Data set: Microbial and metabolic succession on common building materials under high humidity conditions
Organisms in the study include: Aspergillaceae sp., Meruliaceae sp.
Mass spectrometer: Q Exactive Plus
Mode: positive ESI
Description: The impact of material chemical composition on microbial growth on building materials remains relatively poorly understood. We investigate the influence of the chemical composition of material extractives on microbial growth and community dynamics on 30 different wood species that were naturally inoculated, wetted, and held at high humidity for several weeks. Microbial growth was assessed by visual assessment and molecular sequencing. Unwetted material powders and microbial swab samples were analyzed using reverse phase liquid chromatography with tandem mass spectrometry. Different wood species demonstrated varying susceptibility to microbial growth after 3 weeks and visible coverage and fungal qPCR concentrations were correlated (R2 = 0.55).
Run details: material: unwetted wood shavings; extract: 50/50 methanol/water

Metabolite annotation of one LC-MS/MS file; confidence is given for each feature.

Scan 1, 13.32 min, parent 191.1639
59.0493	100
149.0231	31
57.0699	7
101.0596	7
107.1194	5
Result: Ion C10H23O3+, likely [M+H]+ of C10H22O3; structure open. Class: Organooxygen compounds.
Peaks: 101.0596: C5H9O2+; 59.0493: C3H7O+; 57.0699: C4H9+
Structure candidates for C10H22O3 [M+H]+, most likely first: 0.15 3-(3-butoxypropoxy)propan-1-ol, CCCCOCCCOCCCO (in silico); 0.08 3-[3-(2-methylpropoxy)propoxy]propan-1-ol, CC(C)COCCCOCCCO; 0.04 3-[3-[(2-methylpropan-2-yl)oxy]propoxy]propan-1-ol, CC(C)(C)OCCCOCCCO; 0.73 other

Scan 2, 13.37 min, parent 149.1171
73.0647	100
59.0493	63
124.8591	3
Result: Ion C7H17O3+, likely [M+H]+ of C7H16O3; structure open. Class: Organooxygen compounds.
Peaks: 73.0647: C4H9O+; 59.0493: C3H7O+
Structure candidates for C7H16O3 [M+H]+, most likely first: 0.10 1-(1-methoxypropan-2-yloxy)propan-2-ol, COCC(C)OCC(C)O; 0.90 other

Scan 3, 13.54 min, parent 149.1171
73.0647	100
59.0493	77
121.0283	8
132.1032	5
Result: Ion C7H17O3+, likely [M+H]+ of C7H16O3; structure open. Class: Organooxygen compounds.
Peaks: 73.0647: C4H9O+; 59.0493: C3H7O+
Structure candidates for C7H16O3 [M+H]+, most likely first: 0.21 1-(1-methoxypropan-2-yloxy)propan-2-ol, COCC(C)OCC(C)O; 0.03 2-(2-methoxypropoxy)propan-1-ol, COC(C)COC(C)CO; 0.76 other

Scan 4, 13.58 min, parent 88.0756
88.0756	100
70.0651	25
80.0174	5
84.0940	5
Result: Ion C4H10NO+, likely [M+H]+ of C4H9NO; structure open.
Peaks: 88.0756: precursor; 70.0651: C4H8N+
Structure candidates for C4H9NO [M+H]+, most likely first: 0.28 2-(1-Aziridinyl)ethanol, OCCN1CC1; 0.06 3-aminobut-3-en-2-ol, C=C(N)C(C)O; 0.06 (1-methylaziridin-2-yl)methanol, CN1CC1CO; 0.60 other

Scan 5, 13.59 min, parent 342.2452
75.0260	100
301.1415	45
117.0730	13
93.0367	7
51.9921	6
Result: No confident match or formula.

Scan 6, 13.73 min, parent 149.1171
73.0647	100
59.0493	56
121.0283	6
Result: Ion C7H17O3+, likely [M+H]+ of C7H16O3; structure open. Class: Organooxygen compounds.
Peaks: 73.0647: C4H9O+; 59.0493: C3H7O+
Structure candidates for C7H16O3 [M+H]+, most likely first: 0.21 1-(1-methoxypropan-2-yloxy)propan-2-ol, COCC(C)OCC(C)O; 0.03 2-(2-methoxypropoxy)propan-1-ol, COC(C)COC(C)CO; 0.76 other

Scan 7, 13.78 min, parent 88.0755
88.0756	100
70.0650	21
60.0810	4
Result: Ion C4H10NO+, likely [M+H]+ of C4H9NO; structure open.
Peaks: 88.0756: precursor; 70.0650: C4H8N+; 60.0810: C3H10N+
Structure candidates for C4H9NO [M+H]+, most likely first: 0.12 Isobutyramide, CC(C)C(N)=O; 0.05 2-(1-Aziridinyl)ethanol, OCCN1CC1; 0.03 pyrrolidin-3-ol, OC1CCNC1; 0.80 other

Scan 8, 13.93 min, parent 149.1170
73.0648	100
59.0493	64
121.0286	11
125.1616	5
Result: Ion C7H17O3+, likely [M+H]+ of C7H16O3; structure open. Class: Organooxygen compounds.
Peaks: 73.0648: C4H9O+; 59.0493: C3H7O+
Structure candidates for C7H16O3 [M+H]+, most likely first: 0.21 1-(1-methoxypropan-2-yloxy)propan-2-ol, COCC(C)OCC(C)O; 0.03 2-(2-methoxypropoxy)propan-1-ol, COC(C)COC(C)CO; 0.76 other

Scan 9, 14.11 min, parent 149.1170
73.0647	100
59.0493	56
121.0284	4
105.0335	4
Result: Ion C7H17O3+, likely [M+H]+ of C7H16O3; structure open. Class: Organooxygen compounds.
Peaks: 73.0647: C4H9O+; 59.0493: C3H7O+
Structure candidates for C7H16O3 [M+H]+, most likely first: 0.21 1-(1-methoxypropan-2-yloxy)propan-2-ol, COCC(C)OCC(C)O; 0.03 2-(2-methoxypropoxy)propan-1-ol, COC(C)COC(C)CO; 0.76 other

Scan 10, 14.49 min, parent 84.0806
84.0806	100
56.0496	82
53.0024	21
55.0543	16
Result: Ion formula C5H10N+; adduct and structure open.
Peaks: 84.0806: precursor; 56.0496: C3H6N+; 55.0543: C4H7+
Structure candidates for C5H9N [M+H]+, most likely first: 0.11 Pentanenitrile, CCCCC#N; 0.04 2-ethenylazetidine, C=CC1CCN1; 0.04 2-Methylbutyronitrile, CCC(C)C#N; 0.04 1-methyl-1-azaspiro[2.2]pentane, CN1CC12CC2; 0.04 Tetrahydropyridine, C1=CNCCC1; 0.73 other

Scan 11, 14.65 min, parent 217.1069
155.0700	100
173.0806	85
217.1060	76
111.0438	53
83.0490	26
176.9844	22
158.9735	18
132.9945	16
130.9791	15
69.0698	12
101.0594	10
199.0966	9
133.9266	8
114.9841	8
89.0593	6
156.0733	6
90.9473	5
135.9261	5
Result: Ion formula C10H17O5+; adduct and structure open.
Peaks: 217.1060: precursor; 199.0966: C10H15O4+; 173.0806: C8H13O4+; 155.0700: C8H11O3+; 111.0438: C6H7O2+; 101.0594: C5H9O2+; 89.0593: C4H9O2+; 83.0490: C5H7O+; 69.0698: C5H9+

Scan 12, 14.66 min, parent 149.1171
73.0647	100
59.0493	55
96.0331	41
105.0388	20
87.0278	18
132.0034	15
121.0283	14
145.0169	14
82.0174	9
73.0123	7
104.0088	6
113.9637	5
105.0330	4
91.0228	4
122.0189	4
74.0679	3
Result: Ion C7H17O3+, likely [M+H]+ of C7H16O3; structure open. Class: Organooxygen compounds.
Peaks: 73.0647: C4H9O+; 59.0493: C3H7O+
Structure candidates for C7H16O3 [M+H]+, most likely first: 0.08 1-(1-methoxypropan-2-yloxy)propan-2-ol, COCC(C)OCC(C)O; 0.03 2-(2-methoxypropoxy)propan-1-ol, COC(C)COC(C)CO; 0.03 1-(2-methoxypropoxy)propan-2-ol, COC(C)COCC(C)O; 0.86 other

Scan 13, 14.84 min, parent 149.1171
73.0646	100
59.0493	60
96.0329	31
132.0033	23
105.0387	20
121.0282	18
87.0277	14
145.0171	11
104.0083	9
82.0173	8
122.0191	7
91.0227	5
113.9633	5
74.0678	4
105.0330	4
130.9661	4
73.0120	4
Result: Ion C7H17O3+, likely [M+H]+ of C7H16O3; structure open. Class: Organooxygen compounds.
Peaks: 73.0646: C4H9O+; 59.0493: C3H7O+
Structure candidates for C7H16O3 [M+H]+, most likely first: 0.08 1-(1-methoxypropan-2-yloxy)propan-2-ol, COCC(C)OCC(C)O; 0.03 2-(2-methoxypropoxy)propan-1-ol, COC(C)COC(C)CO; 0.03 1-(2-methoxypropoxy)propan-2-ol, COC(C)COCC(C)O; 0.86 other

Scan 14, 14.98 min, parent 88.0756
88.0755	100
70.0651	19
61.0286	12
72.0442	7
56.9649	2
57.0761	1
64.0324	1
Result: Ion C4H10NO+, likely [M+H]+ of C4H9NO; structure open.
Peaks: 88.0755: precursor; 72.0442: C3H6NO+; 70.0651: C4H8N+
Structure candidates for C4H9NO [M+H]+, most likely first: 0.18 Dimethylacetamide, CC(=O)N(C)C; 0.11 Butyramide, CCCC(N)=O; 0.10 2-(1-Aziridinyl)ethanol, OCCN1CC1; 0.07 Isobutyramide, CC(C)C(N)=O; 0.03 N-ethylacetamide, CCNC(C)=O; 0.51 other
